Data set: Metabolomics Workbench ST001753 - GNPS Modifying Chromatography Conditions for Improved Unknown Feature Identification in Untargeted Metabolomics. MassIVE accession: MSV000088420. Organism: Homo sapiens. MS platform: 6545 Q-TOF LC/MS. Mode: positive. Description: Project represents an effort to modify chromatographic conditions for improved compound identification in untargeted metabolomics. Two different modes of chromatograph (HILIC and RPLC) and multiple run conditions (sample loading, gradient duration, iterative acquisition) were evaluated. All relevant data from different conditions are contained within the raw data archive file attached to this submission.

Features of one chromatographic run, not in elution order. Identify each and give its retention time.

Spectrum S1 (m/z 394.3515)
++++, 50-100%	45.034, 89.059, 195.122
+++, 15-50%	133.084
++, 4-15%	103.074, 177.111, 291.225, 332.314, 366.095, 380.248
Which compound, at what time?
Ion C21H48NO5+, likely [M+NH4]+ of C21H44O5; structure open. (p = 0.93). Retention time: 118.3 min.
Structure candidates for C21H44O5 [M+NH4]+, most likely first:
- 2-[2-[2-(2-tridecoxyethoxy)ethoxy]ethoxy]ethanol, CCCCCCCCCCCCCOCCOCCOCCOCCO (0.09)
- 2-[2-[2-(2-tridecan-7-yloxyethoxy)ethoxy]ethoxy]ethanol, CCCCCCC(CCCCCC)OCCOCCOCCOCCO (0.06)
- CCCCCCCCCCCC(C)OCCOCCOCCOCCO (in silico) (0.04)
- something else (0.81)

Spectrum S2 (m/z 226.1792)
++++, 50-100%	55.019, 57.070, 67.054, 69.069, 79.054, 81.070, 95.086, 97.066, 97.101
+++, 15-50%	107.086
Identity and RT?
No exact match. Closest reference: Azacyclotridecan-2-one, O=C1CCCCCCCCCCCN1 ([M+H]+ 198.1852), shifted by +27.9949 (+CO). (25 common, 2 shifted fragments) Likely C13H23NO2, observed as [M+H]+. The scaffold is a hypothesis. Retention time: 108.6 min.

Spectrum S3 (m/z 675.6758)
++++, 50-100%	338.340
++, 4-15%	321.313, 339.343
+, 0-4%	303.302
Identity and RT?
The ion is C44H87N2O2+. (p = 0.98). Retention time: 102.1 min.

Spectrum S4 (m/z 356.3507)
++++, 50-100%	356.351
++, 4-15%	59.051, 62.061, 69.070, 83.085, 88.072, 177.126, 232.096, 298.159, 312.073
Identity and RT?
[M+H]+ of NAE 20:0, C22H45NO2 (rule-based lipid annotation). Retention time: 105.3 min.

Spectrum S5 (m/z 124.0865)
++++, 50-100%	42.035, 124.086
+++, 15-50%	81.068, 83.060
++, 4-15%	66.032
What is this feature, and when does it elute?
3,3'-Iminobispropanenitrile, N#CCCNCCC#N; C6H9N3, [M+H]+. No standard was run. (p = 0.90). Retention time: 87.5 min.
Structure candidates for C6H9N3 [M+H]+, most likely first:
- 3,3'-Iminobispropanenitrile, N#CCCNCCC#N (0.90)
- 2,5-dimethylpyrimidin-4-amine, Cc1ncc(C)c(N)n1 (0.04)
- something else (0.06)

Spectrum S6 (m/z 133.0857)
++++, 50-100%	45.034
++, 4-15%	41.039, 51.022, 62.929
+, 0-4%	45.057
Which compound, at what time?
The ion is C6H13O3+. May be an in-source fragment. (p = 1.00). Retention time: 110.2 min.

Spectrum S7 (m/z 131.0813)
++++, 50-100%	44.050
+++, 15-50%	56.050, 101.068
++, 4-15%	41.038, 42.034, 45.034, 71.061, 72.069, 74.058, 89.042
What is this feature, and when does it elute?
Ion C5H11N2O2+, likely [M+H]+ of C5H10N2O2; structure open. (p = 0.95). Retention time: 63.1 min.
Structure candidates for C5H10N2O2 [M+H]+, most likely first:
- 2-imidazolidin-1-ylacetic acid, O=C(O)CN1CCNC1 (0.32)
- something else (0.68)

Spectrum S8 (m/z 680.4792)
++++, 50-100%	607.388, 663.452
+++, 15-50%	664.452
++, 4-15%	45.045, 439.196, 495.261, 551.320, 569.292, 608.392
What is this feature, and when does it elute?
The ion is C42H67NO4P+. (p = 0.91). Retention time: 102.4 min.
